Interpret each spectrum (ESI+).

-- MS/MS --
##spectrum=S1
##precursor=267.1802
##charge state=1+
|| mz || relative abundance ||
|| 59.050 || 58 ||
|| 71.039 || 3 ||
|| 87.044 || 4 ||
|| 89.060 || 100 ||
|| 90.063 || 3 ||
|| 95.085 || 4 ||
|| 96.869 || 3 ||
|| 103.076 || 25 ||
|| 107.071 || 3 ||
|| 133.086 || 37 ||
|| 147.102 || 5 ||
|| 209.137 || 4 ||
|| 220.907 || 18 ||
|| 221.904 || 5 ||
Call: Ion C12H27O6+, likely [M+H]+ of C12H26O6; structure open. (p = 0.98). It comes off at 1.9 min.
Possible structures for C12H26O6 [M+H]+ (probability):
  CC(O)COCCOCCOCCOCC(C)O (8%)
  CC(CO)OCCOCCOCCOC(C)CO (5%)
  OCCCOCCOCCOCCOCCCO (5%)
  CC(CO)OCC(C)OCCOCCOCCO (in silico) (4%)
  CC(O)COC(C)COCCOCCOCCO (in silico) (3%)
  none of these (75%)
Assigned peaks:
  m/z 209.137 C9H21O5+ (loss of C3H6O)
  m/z 147.102 C7H15O3+ (loss of C5H12O3)
  m/z 133.086 C6H13O3+ (loss of C6H14O3)
  m/z 103.076 C5H11O2+ (loss of C7H16O4)
  m/z 89.060 C4H9O2+ (loss of C8H18O4)
  m/z 59.050 C3H7O+

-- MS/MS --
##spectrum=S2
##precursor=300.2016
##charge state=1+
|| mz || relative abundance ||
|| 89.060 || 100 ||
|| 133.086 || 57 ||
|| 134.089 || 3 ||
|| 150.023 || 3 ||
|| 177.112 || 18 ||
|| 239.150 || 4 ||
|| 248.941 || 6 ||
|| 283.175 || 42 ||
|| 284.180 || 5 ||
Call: C12H26O7, seen as [M+NH4]+; assigned to Hexaethylene glycol, OCCOCCOCCOCCOCCOCCO. (p = 0.94). It comes off at 1.5 min.
Possible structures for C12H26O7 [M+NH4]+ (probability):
  Hexaethylene glycol, OCCOCCOCCOCCOCCOCCO (94%)
  none of these (6%)
Assigned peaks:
  m/z 283.175 C12H27O7+ (loss of NH3)
  m/z 133.086 C6H13O3+ (*CCOCCOCCO)
  m/z 89.060 C4H9O2+ (*CCOCCO)

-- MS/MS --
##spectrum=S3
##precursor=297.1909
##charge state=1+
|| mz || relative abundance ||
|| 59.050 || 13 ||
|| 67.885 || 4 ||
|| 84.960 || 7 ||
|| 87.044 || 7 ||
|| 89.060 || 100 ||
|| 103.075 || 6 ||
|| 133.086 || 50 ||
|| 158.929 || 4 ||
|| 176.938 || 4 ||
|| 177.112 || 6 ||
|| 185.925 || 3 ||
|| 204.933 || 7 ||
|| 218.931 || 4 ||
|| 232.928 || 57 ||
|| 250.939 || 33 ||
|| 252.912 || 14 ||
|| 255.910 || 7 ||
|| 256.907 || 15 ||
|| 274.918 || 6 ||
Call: Ion C13H29O7+, likely [M+H]+ of C13H28O7; structure open. Likely class: Organooxygen compounds. (p = 0.98). It comes off at 1.8 min.
Possible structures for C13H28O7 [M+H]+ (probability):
  OCCCOCCOCCOCCOCCOCCO (14%)
  hexaethylene glycol monomethyl ether, COCCOCCOCCOCCOCCOCCO (12%)
  CC(CO)OCCOCCOCCOCCOCCO (in silico) (8%)
  CC(O)COCCOCCOCCOCCOCCO (7%)
  none of these (59%)
Assigned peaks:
  m/z 177.112 C8H17O4+ (loss of C5H12O3)
  m/z 133.086 C6H13O3+ (loss of C7H16O4)
  m/z 103.075 C5H11O2+ (loss of C8H18O5)
  m/z 89.060 C4H9O2+
  m/z 87.044 C4H7O2+
  m/z 59.050 C3H7O+

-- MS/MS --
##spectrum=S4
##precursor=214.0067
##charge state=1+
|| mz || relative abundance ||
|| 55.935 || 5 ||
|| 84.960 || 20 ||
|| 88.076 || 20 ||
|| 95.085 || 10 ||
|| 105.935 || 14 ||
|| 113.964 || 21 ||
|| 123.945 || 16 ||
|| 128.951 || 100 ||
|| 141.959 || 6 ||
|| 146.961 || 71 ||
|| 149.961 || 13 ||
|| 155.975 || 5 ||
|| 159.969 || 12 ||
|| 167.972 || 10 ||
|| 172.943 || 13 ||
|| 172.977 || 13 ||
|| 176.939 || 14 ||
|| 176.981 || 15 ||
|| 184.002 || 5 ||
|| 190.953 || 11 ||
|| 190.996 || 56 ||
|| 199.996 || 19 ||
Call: Not annotated. It comes off at 0.3 min.

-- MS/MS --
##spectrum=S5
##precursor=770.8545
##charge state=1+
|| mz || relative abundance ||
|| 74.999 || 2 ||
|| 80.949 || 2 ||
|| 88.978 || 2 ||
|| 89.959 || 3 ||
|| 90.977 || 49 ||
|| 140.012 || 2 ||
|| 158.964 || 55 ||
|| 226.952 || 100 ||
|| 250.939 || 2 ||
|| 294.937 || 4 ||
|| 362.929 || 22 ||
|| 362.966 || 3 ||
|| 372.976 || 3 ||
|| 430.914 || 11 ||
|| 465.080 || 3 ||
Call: Not annotated. It comes off at 0.3 min.

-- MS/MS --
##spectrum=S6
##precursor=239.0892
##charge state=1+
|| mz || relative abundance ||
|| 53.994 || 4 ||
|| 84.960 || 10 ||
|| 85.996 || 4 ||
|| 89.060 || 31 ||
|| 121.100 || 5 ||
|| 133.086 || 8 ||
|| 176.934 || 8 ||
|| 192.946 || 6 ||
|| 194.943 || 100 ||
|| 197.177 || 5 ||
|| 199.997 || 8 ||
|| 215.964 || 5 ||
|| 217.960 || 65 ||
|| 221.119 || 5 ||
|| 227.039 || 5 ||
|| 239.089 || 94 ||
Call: No confident match or formula. It comes off at 2.3 min.

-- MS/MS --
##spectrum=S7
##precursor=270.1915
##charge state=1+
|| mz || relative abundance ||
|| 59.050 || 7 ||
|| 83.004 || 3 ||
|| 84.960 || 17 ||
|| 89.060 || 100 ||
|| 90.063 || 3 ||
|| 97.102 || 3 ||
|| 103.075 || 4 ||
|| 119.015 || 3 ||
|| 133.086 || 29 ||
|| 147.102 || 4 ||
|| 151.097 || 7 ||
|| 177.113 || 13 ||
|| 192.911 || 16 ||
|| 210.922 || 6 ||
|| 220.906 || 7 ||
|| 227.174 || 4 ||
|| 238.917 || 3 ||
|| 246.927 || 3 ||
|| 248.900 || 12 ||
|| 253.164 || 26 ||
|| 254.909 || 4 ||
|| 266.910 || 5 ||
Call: Ion C11H28NO6+, likely [M+NH4]+ of C11H24O6; structure open. Likely class: Organooxygen compounds. (p = 0.94). It comes off at 1.6 min.
Possible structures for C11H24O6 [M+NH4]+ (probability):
  CC(CO)OCCOCCOCCOCCO (in silico) (10%)
  CC(O)COCCOCCOCCOCCO (10%)
  2,5,8,11,14-Pentaoxahexadecan-16-ol, COCCOCCOCCOCCOCCO (7%)
  none of these (73%)
Assigned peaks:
  m/z 253.164 C11H25O6+ (loss of NH3)
  m/z 177.113 C8H17O4+ (loss of C3H11NO2)
  m/z 151.097 C6H15O4+ (loss of C5H13NO2)
  m/z 133.086 C6H13O3+ (loss of C5H15NO3)
  m/z 103.075 C5H11O2+ (loss of C6H17NO4)
  m/z 89.060 C4H9O2+ (loss of C7H19NO4)
  m/z 59.050 C3H7O+

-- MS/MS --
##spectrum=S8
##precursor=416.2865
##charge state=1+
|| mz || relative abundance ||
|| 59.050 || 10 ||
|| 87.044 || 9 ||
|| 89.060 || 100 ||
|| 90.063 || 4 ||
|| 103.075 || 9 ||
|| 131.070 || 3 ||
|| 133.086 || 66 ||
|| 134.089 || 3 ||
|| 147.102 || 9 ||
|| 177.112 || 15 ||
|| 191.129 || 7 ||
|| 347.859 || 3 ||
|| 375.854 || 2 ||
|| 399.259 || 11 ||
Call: Ion C18H42NO9+, likely [M+NH4]+ of C18H38O9; structure open. Likely class: Organooxygen compounds. (p = 0.99). It comes off at 2.4 min.
Possible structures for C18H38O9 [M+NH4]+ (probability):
  CC(O)COC(C)COCCOCCOCCOCCOCCOCCO (in silico) (13%)
  COCCOCCOCCOCCOCCOCCOCCOCCCO (5%)
  COCCOCCOCCOCCOCCOCCOCCOCCOC (5%)
  CC(CO)OCC(C)OCCOCCOCCOCCOCCOCCO (in silico) (3%)
  none of these (74%)
Assigned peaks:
  m/z 399.259 C18H39O9+ (loss of NH3)
  m/z 191.129 C9H19O4+
  m/z 177.112 C8H17O4+
  m/z 147.102 C7H15O3+
  m/z 133.086 C6H13O3+
  m/z 103.075 C5H11O2+
  m/z 89.060 C4H9O2+
  m/z 87.044 C4H7O2+
  m/z 59.050 C3H7O+

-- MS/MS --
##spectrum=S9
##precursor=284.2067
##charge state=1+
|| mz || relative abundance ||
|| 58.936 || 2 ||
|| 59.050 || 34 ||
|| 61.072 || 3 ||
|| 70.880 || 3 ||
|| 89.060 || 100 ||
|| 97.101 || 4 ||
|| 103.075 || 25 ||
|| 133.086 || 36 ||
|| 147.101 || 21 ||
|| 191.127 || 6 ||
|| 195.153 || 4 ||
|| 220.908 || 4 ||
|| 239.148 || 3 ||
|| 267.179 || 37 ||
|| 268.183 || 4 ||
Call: Ion C12H30NO6+, likely [M+NH4]+ of C12H26O6; structure open. (p = 0.99). It comes off at 1.9 min.
Possible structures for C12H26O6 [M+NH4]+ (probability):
  CC(CO)OCC(C)OCCOCCOCCO (in silico) (5%)
  CC(O)COC(C)COCCOCCOCCO (in silico) (5%)
  COCCOCCOCCOCCOC(C)CO (3%)
  none of these (87%)
Assigned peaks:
  m/z 267.179 C12H27O6+ (loss of NH3)
  m/z 191.127 C9H19O4+ (loss of C3H11NO2)
  m/z 147.101 C7H15O3+ (loss of C5H15NO3)
  m/z 133.086 C6H13O3+ (loss of C6H17NO3)
  m/z 103.075 C5H11O2+ (loss of C7H19NO4)
  m/z 97.101 C7H13+ (loss of C5H17NO6)
  m/z 89.060 C4H9O2+ (loss of C8H21NO4)
  m/z 59.050 C3H7O+

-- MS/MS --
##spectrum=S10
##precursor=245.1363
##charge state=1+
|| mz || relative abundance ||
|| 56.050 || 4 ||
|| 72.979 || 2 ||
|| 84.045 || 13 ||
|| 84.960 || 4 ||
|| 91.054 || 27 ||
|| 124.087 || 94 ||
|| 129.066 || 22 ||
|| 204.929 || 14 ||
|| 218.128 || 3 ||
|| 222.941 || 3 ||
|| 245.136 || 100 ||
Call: Ion C10H22NaO5+, likely [M+Na]+ of C10H22O5; structure open. Another ion of the same compound would help confirm this. (p = 0.92). It comes off at 1.6 min.
Assigned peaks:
  m/z 245.136 C10H22NaO5+ precursor
  m/z 91.054 C7H7+ (loss of C3H15NaO5)

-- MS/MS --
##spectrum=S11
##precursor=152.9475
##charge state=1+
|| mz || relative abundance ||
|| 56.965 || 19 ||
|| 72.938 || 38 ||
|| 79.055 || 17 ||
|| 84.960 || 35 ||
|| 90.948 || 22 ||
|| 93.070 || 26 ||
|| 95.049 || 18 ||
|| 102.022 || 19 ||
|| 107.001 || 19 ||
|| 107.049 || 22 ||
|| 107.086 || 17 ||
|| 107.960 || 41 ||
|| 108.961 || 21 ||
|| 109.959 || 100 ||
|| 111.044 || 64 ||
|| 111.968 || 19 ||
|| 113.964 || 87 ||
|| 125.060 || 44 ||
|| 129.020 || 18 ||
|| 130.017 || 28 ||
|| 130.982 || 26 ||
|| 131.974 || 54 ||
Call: Unknown. It comes off at 0.3 min.

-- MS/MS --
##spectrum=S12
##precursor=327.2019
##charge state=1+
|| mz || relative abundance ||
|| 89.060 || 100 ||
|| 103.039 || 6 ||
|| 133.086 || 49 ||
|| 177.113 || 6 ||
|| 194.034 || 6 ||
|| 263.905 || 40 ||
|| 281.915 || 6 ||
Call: C14H30O8, seen as [M+H]+; assigned to heptaethylene glycol, OCCOCCOCCOCCOCCOCCOCCO. (p = 0.94). It comes off at 1.8 min.
Possible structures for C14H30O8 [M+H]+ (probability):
  heptaethylene glycol, OCCOCCOCCOCCOCCOCCOCCO (94%)
  none of these (6%)
Assigned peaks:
  m/z 177.113 C8H17O4+ (*CCOCCOCCOCCO)
  m/z 133.086 C6H13O3+ (*CCOCCOCCO)
  m/z 103.039 C4H7O3+
  m/z 89.060 C4H9O2+ (*CCOCCO)

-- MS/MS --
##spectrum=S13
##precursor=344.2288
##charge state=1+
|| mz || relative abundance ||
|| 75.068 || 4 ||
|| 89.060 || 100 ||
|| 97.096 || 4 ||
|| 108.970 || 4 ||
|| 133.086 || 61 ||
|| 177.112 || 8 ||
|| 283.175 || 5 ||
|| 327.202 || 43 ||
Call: C14H30O8, seen as [M+NH4]+; assigned to heptaethylene glycol, OCCOCCOCCOCCOCCOCCOCCO. Likely class: Organooxygen compounds. (p = 0.95). It comes off at 1.7 min.
Possible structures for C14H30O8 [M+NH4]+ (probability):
  heptaethylene glycol, OCCOCCOCCOCCOCCOCCOCCO (95%)
  none of these (5%)
Assigned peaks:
  m/z 327.202 C14H31O8+ (loss of NH3)
  m/z 283.175 C12H27O7+ (*OCCOCCOCCOCCOCCOCCO)
  m/z 177.112 C8H17O4+ (*CCOCCOCCOCCO)
  m/z 133.086 C6H13O3+ (*CCOCCOCCO)
  m/z 89.060 C4H9O2+ (*CCOCCO)

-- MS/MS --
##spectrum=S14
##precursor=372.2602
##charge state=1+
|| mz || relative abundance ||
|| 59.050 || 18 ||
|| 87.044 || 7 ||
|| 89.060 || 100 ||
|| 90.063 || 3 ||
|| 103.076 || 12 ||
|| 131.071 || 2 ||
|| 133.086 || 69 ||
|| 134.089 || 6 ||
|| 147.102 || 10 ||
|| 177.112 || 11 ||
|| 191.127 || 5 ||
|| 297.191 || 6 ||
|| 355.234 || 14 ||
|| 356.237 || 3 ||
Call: Ion C16H38NO8+, likely [M+NH4]+ of C16H34O8; structure open. Likely class: Organooxygen compounds. (p = 1.00). It comes off at 2.2 min.
Possible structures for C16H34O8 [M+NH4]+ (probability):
  COCCOCCOCCOCCOCCOCCOCCOC (8%)
  CC(O)COC(C)COCCOCCOCCOCCOCCO (in silico) (6%)
  OCCCOCCOCCOCCOCCOCCOCCCO (4%)
  none of these (82%)
Assigned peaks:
  m/z 355.234 C16H35O8+ (loss of NH3)
  m/z 297.191 C13H29O7+ (loss of C3H9NO)
  m/z 191.127 C9H19O4+ (loss of C7H19NO4)
  m/z 177.112 C8H17O4+ (loss of C8H21NO4)
  m/z 147.102 C7H15O3+
  m/z 133.086 C6H13O3+
  m/z 103.076 C5H11O2+
  m/z 89.060 C4H9O2+
  m/z 87.044 C4H7O2+
  m/z 59.050 C3H7O+

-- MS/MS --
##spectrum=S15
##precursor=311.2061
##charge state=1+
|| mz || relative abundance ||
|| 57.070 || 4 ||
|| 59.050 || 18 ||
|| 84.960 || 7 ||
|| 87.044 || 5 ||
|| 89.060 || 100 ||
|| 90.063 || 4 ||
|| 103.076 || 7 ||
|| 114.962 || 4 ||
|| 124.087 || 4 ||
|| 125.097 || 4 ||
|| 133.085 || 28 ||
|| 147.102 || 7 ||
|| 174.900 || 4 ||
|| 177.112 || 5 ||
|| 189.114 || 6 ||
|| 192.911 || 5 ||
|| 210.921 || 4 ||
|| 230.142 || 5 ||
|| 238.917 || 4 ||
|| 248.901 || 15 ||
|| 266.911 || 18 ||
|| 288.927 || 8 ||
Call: Ion C14H31O7+, likely [M+H]+ of C14H30O7; structure open. (p = 0.94). It comes off at 2.1 min.
Possible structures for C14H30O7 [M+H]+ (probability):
  CC(O)COC(C)COCCOCCOCCOCCO (in silico) (8%)
  CC(CO)OCC(C)OCCOCCOCCOCCO (in silico) (7%)
  CC(O)COCCOCCOCCOCCOCC(C)O (in silico) (3%)
  none of these (82%)
Assigned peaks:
  m/z 177.112 C8H17O4+ (loss of C6H14O3)
  m/z 147.102 C7H15O3+ (loss of C7H16O4)
  m/z 133.085 C6H13O3+ (loss of C8H18O4)
  m/z 125.097 C8H13O+ (loss of C6H18O6)
  m/z 103.076 C5H11O2+
  m/z 89.060 C4H9O2+
  m/z 87.044 C4H7O2+
  m/z 59.050 C3H7O+
  m/z 57.070 C4H9+

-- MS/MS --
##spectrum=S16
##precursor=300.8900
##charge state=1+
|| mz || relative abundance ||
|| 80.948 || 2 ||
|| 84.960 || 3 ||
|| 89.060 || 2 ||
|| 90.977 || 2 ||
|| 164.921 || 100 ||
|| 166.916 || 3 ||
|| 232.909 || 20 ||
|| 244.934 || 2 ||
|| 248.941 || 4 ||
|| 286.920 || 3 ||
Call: No annotation. It comes off at 0.3 min.

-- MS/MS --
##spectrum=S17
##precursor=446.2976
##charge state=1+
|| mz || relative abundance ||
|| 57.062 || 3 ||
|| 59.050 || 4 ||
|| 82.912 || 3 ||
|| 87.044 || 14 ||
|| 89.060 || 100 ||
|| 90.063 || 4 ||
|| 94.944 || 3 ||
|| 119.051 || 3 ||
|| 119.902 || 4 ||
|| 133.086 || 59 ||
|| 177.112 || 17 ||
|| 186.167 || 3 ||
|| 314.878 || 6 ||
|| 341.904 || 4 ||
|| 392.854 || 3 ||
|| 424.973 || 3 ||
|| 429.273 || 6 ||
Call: Ion C19H44NO10+, likely [M+NH4]+ of C19H40O10; structure open. Likely class: Organooxygen compounds. (p = 0.96). It comes off at 2.3 min.
Possible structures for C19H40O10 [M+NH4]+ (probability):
  CC(O)COCCOCCOCCOCCOCCOCCOCCOCCO (27%)
  CC(CO)OCCOCCOCCOCCOCCOCCOCCOCCO (in silico) (9%)
  nonaethylene glycol monomethyl ether, COCCOCCOCCOCCOCCOCCOCCOCCOCCO (7%)
  OCCCOCCOCCOCCOCCOCCOCCOCCOCCO (in silico) (4%)
  none of these (53%)
Assigned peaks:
  m/z 429.273 C19H41O10+ (loss of NH3)
  m/z 177.112 C8H17O4+
  m/z 133.086 C6H13O3+
  m/z 89.060 C4H9O2+
  m/z 87.044 C4H7O2+

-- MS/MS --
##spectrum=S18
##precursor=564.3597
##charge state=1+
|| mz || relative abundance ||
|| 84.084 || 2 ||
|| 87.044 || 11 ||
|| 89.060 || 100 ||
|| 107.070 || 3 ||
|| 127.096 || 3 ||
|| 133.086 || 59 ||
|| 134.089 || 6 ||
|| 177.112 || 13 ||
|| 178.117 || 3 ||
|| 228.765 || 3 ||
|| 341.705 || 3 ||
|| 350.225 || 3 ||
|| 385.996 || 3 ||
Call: Tentative: dodecaethylene glycol (C24H50O13, [M+NH4]+), C(COCCO)OCCOCCOCCOCCOCCOCCOCCOCCOCCOCCO, or a close isomer. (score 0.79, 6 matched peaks). It comes off at 2.4 min.
Assigned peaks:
  m/z 177.112 C8H17O4+
  m/z 133.086 C6H13O3+
  m/z 89.060 C4H9O2+
  m/z 87.044 C4H7O2+

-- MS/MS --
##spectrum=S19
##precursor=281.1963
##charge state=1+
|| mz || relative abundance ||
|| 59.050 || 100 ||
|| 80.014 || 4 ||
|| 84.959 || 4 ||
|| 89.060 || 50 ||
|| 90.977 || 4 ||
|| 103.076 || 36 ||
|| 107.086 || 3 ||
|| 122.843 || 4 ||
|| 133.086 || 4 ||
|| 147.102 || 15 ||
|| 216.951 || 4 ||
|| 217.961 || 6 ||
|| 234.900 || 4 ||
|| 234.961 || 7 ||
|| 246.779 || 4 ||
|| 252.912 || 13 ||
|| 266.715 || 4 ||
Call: Ion C13H29O6+, likely [M+H]+ of C13H28O6; structure open. (p = 0.96). It comes off at 2.2 min.
Assigned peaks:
  m/z 147.102 C7H15O3+ (loss of C6H14O3)
  m/z 133.086 C6H13O3+ (loss of C7H16O3)
  m/z 103.076 C5H11O2+ (loss of C8H18O4)
  m/z 89.060 C4H9O2+ (loss of C9H20O4)
  m/z 59.050 C3H7O+

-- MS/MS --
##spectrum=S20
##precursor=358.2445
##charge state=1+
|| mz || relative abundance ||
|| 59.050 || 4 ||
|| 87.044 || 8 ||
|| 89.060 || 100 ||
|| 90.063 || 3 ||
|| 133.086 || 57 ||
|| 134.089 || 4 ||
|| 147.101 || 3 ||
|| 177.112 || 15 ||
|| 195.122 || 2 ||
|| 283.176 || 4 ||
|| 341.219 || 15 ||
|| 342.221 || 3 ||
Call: Ion C15H36NO8+, likely [M+NH4]+ of C15H32O8; structure open. (p = 0.99). It comes off at 2.0 min.
Possible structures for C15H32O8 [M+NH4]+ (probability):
  COCCOCCOCCOCCOCCOCCOCCO (30%)
  OCCCOCCOCCOCCOCCOCCOCCO (19%)
  CC(O)COCCOCCOCCOCCOCCOCCO (17%)
  CC(CO)OCCOCCOCCOCCOCCOCCO (in silico) (3%)
  none of these (31%)
Assigned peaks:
  m/z 341.219 C15H33O8+ (loss of NH3)
  m/z 177.112 C8H17O4+ (loss of C7H19NO4)
  m/z 133.086 C6H13O3+
  m/z 89.060 C4H9O2+
  m/z 87.044 C4H7O2+
  m/z 59.050 C3H7O+

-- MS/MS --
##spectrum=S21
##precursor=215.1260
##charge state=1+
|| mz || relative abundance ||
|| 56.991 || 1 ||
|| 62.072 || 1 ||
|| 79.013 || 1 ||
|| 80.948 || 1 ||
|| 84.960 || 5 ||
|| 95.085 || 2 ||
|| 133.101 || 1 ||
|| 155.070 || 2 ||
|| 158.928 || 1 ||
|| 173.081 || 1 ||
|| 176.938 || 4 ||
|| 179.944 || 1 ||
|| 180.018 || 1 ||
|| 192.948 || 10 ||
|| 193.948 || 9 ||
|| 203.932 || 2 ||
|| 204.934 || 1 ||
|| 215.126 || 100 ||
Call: Unknown. It comes off at 1.8 min.

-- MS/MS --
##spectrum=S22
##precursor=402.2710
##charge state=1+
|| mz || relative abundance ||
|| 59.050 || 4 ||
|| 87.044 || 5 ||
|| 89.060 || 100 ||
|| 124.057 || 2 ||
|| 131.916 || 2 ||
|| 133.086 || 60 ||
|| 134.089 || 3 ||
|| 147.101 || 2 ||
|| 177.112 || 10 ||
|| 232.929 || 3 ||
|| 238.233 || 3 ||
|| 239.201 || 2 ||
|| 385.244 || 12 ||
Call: Ion C17H40NO9+, likely [M+NH4]+ of C17H36O9; structure open. (p = 0.97). It comes off at 2.2 min.
Possible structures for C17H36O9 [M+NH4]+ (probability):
  COCCOCCOCCOCCOCCOCCOCCOCCO (23%)
  OCCOCCOCCOCCCOCCOCCOCCOCCO (in silico) (6%)
  OCCOCCOCCCOCCOCCOCCOCCOCCO (in silico) (3%)
  none of these (68%)
Assigned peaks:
  m/z 385.244 C17H37O9+ (loss of NH3)
  m/z 177.112 C8H17O4+
  m/z 133.086 C6H13O3+
  m/z 89.060 C4H9O2+
  m/z 87.044 C4H7O2+
  m/z 59.050 C3H7O+

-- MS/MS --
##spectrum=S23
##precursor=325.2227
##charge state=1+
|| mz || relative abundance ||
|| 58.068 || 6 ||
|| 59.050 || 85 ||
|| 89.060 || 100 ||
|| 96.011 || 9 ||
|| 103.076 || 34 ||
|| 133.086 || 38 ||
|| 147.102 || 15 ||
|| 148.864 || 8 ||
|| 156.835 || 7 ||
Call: Ion C15H33O7+, likely [M+H]+ of C15H32O7; structure open. (p = 0.97). It comes off at 2.4 min.
Possible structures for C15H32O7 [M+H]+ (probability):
  OCCCOCCCOCCCOCCOCCOCCO (in silico) (6%)
  CCOCCOCCOCCOCCOCCOCCOC (5%)
  COCCOCCCOCCOCCOCCOCCOC (in silico) (3%)
  none of these (86%)
Assigned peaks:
  m/z 147.102 C7H15O3+ (loss of C8H18O4)
  m/z 133.086 C6H13O3+ (loss of C9H20O4)
  m/z 103.076 C5H11O2+
  m/z 89.060 C4H9O2+
  m/z 59.050 C3H7O+

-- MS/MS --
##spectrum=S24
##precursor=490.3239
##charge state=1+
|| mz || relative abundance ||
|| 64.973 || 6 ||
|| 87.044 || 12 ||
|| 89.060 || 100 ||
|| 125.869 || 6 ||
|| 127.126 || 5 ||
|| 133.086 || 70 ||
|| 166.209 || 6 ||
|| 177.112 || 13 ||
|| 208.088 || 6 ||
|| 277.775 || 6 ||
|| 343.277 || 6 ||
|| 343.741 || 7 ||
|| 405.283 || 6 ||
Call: Ion C21H48NO11+, likely [M+NH4]+ of C21H44O11; structure open. (p = 0.97). It comes off at 2.4 min.
Possible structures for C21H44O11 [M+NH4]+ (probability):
  COCCOCCOCCOCCOCCOCCOCCOCCOCCOCCO (30%)
  OCCOCCOCCOCCOCCCOCCOCCOCCOCCOCCO (in silico) (3%)
  CC(O)COCCOCCOCCOCCOCCOCCOCCOCCOCCO (3%)
  none of these (64%)
Assigned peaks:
  m/z 177.112 C8H17O4+
  m/z 133.086 C6H13O3+
  m/z 89.060 C4H9O2+
  m/z 87.044 C4H7O2+

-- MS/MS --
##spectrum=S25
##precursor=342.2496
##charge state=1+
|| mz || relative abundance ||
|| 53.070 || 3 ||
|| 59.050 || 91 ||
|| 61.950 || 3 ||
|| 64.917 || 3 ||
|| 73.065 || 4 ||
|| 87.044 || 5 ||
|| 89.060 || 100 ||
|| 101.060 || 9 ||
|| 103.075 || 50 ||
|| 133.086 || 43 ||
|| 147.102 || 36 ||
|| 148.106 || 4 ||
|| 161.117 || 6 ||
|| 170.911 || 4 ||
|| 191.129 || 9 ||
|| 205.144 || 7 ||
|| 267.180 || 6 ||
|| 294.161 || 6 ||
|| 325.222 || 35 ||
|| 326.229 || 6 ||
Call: Ion C15H36NO7+, likely [M+NH4]+ of C15H32O7; structure open. (p = 0.99). It comes off at 2.4 min.
Possible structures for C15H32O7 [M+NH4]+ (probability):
  CCOCCOCCOCCOCCOCCOCCOC (11%)
  COCCOCCCOCCOCCOCCOCCOC (in silico) (8%)
  OCCCOCCCOCCCOCCOCCOCCO (in silico) (3%)
  none of these (78%)
Assigned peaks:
  m/z 325.222 C15H33O7+ (loss of NH3)
  m/z 267.180 C12H27O6+ (loss of C3H9NO)
  m/z 161.117 C8H17O3+ (loss of C7H19NO4)
  m/z 147.102 C7H15O3+ (loss of C8H21NO4)
  m/z 133.086 C6H13O3+
  m/z 103.075 C5H11O2+
  m/z 101.060 C5H9O2+
  m/z 89.060 C4H9O2+
  m/z 87.044 C4H7O2+
  m/z 59.050 C3H7O+

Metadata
Sample origin: Philinopsis speciosa
Acquired on: Q Exactive
Preparation in this study: C18 reversed-phase UHPLC, Thermo Q Exactive, positive mode LC-MS/MS.
Method: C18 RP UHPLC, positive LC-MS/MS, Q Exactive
Project: Kulomo-related molecule 94NPD1
